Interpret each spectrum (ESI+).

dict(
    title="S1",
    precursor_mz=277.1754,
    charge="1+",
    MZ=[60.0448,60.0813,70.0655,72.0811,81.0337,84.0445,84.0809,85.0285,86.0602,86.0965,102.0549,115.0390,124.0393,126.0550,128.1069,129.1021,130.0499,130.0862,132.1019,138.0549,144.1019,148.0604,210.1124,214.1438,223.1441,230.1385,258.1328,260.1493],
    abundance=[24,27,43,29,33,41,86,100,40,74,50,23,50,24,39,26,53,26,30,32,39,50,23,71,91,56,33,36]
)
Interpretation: C12H25N2O5+; most likely C12H24N2O5 as [M+H]+. No structure assigned. Confidence 0.72. RT = 24 s.
Peak formulas, by exact mass: 260.1493: C12H22NO5+; 230.1385: C11H20NO4+; 223.1441: C12H19N2O2+; 214.1438: C11H20NO3+; 210.1124: C11H16NO3+; 148.0604: C5H10NO4+; 144.1019: C7H14NO2+; 138.0549: C7H8NO2+; 132.1019: C6H14NO2+; 130.0862: C6H12NO2+; 130.0499: C5H8NO3+; 129.1021: C6H13N2O+; 128.1069: C7H14NO+; 126.0550: C6H8NO2+; 124.0393: C6H6NO2+; 115.0390: C5H7O3+; 102.0549: C4H8NO2+; 86.0965: C5H12N+; 86.0602: C4H8NO+; 85.0285: C4H5O2+; 84.0809: C5H10N+; 84.0445: C4H6NO+; 81.0337: C5H5O+; 72.0811: C4H10N+; 70.0655: C4H8N+; 60.0813: C3H10N+; 60.0448: C2H6NO+

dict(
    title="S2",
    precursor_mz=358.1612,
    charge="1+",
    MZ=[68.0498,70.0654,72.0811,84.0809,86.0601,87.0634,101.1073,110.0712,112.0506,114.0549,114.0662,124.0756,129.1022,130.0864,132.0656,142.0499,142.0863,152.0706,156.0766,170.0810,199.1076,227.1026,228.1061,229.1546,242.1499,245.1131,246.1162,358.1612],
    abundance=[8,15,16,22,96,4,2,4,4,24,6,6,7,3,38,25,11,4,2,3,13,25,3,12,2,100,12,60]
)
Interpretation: C15H24N3O7+; most likely C15H23N3O7 as [M+H]+. No structure assigned. Confidence 0.99. RT = 19 s.
Ranked candidates for C15H23N3O7 [M+H]+: 0.23 O=C(O)C1CC(O)CN1C(=O)C1CC(O)CN1C(=O)C1CC(O)CN1; 0.04 CCC(=O)NCC(=O)N1CC(O)CC1C(=O)N1CC(O)CC1C(=O)O (in silico); 0.73 none of these
Peak formulas, by exact mass: 358.1612: C15H24N3O7+ precursor; 245.1131: C10H17N2O5+; 229.1546: C11H21N2O3+; 227.1026: C10H15N2O4+; 199.1076: C9H15N2O3+; 142.0863: C7H12NO2+; 142.0499: C6H8NO3+; 132.0656: C5H10NO3+; 129.1022: C6H13N2O+; 124.0756: C7H10NO+; 114.0662: C4H8N3O+; 114.0549: C5H8NO2+; 112.0506: C4H6N3O+; 86.0601: C4H8NO+; 84.0809: C5H10N+; 72.0811: C4H10N+; 70.0654: C4H8N+; 68.0498: C4H6N+

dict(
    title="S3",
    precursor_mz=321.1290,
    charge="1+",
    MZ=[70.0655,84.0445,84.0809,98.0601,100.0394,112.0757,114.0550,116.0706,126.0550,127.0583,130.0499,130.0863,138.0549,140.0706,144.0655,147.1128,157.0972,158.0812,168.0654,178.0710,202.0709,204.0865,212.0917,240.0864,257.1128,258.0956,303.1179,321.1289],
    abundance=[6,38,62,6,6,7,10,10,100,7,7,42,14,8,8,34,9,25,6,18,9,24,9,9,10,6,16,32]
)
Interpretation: C12H21N2O8+; most likely C12H20N2O8 as [M+H]+. No structure assigned. Confidence 0.98. RT = 20 s.
Peak formulas, by exact mass: 321.1289: C12H21N2O8+ precursor; 303.1179: C12H19N2O7+; 258.0956: C11H16NO6+; 257.1128: C11H17N2O5+; 240.0864: C11H14NO5+; 212.0917: C10H14NO4+; 204.0865: C8H14NO5+; 202.0709: C8H12NO5+; 178.0710: C6H12NO5+; 168.0654: C8H10NO3+; 158.0812: C7H12NO3+; 157.0972: C7H13N2O2+; 147.1128: C6H15N2O2+; 144.0655: C6H10NO3+; 140.0706: C7H10NO2+; 138.0549: C7H8NO2+; 130.0863: C6H12NO2+; 130.0499: C5H8NO3+; 126.0550: C6H8NO2+; 116.0706: C5H10NO2+; 114.0550: C5H8NO2+; 112.0757: C6H10NO+; 100.0394: C4H6NO2+; 98.0601: C5H8NO+; 84.0809: C5H10N+; 84.0445: C4H6NO+; 70.0655: C4H8N+

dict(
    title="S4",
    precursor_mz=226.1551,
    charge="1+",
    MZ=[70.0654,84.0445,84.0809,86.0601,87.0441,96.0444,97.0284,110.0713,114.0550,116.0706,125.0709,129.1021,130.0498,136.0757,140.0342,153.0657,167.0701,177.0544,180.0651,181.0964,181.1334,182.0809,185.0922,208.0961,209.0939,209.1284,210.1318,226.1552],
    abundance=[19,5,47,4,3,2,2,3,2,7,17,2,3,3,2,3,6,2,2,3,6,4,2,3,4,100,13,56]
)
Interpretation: C11H20N3O2+; most likely C11H19N3O2 as [M+H]+. No structure assigned. Confidence 0.92. RT = 24 s.
Ranked candidates for C11H19N3O2 [M+H]+: 0.40 NCCCCC1NC(=O)C2CCCN2C1=O; 0.60 none of these
Peak formulas, by exact mass: 226.1552: C11H20N3O2+ precursor; 209.1284: C11H17N2O2+; 181.1334: C10H17N2O+; 125.0709: C6H9N2O+; 116.0706: C5H10NO2+; 84.0809: C5H10N+; 84.0445: C4H6NO+; 70.0654: C4H8N+

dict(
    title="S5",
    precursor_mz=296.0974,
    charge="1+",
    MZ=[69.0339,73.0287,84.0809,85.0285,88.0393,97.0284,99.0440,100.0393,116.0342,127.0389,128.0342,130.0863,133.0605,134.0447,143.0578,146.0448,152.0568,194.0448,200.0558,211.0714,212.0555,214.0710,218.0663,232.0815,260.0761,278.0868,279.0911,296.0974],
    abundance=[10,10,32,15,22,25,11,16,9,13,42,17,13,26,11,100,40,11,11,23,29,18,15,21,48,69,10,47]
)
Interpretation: C10H18NO9+; most likely C10H17NO9 as [M+H]+. No structure assigned. Class: Carboxylic acids and derivatives. Confidence 0.99. RT = 20 s.
Ranked candidates for C10H17NO9 [M+H]+: 0.11 O=C(O)CC(NCC1(O)OC(CO)C(O)C1O)C(=O)O; 0.05 O=C(O)CC(NCC(=O)C(O)C(O)C(O)CO)C(=O)O; 0.84 none of these
Peak formulas, by exact mass: 296.0974: C10H18NO9+ precursor; 278.0868: C10H16NO8+; 260.0761: C10H14NO7+; 232.0815: C9H14NO6+; 218.0663: C8H12NO6+; 214.0710: C9H12NO5+; 212.0555: C9H10NO5+; 200.0558: C8H10NO5+; 194.0448: C9H8NO4+; 146.0448: C5H8NO4+; 134.0447: C4H8NO4+; 130.0863: C6H12NO2+; 128.0342: C5H6NO3+; 127.0389: C6H7O3+; 116.0342: C4H6NO3+; 100.0393: C4H6NO2+; 99.0440: C5H7O2+; 97.0284: C5H5O2+; 88.0393: C3H6NO2+; 85.0285: C4H5O2+; 84.0809: C5H10N+; 73.0287: C3H5O2+; 69.0339: C4H5O+

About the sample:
Sample origin: Mus musculus
Mass spectrometer: Q Exactive
Preparation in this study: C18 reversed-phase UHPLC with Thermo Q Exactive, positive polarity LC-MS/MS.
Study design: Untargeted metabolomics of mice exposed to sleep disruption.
Strain: C57BL/6N
Treatment: sleep disruption (group not specified)
Method: C18 reversed-phase UHPLC, positive mode, Q Exactive
Study: ONR MouseStudy
Keywords: Sleep disruption
Repository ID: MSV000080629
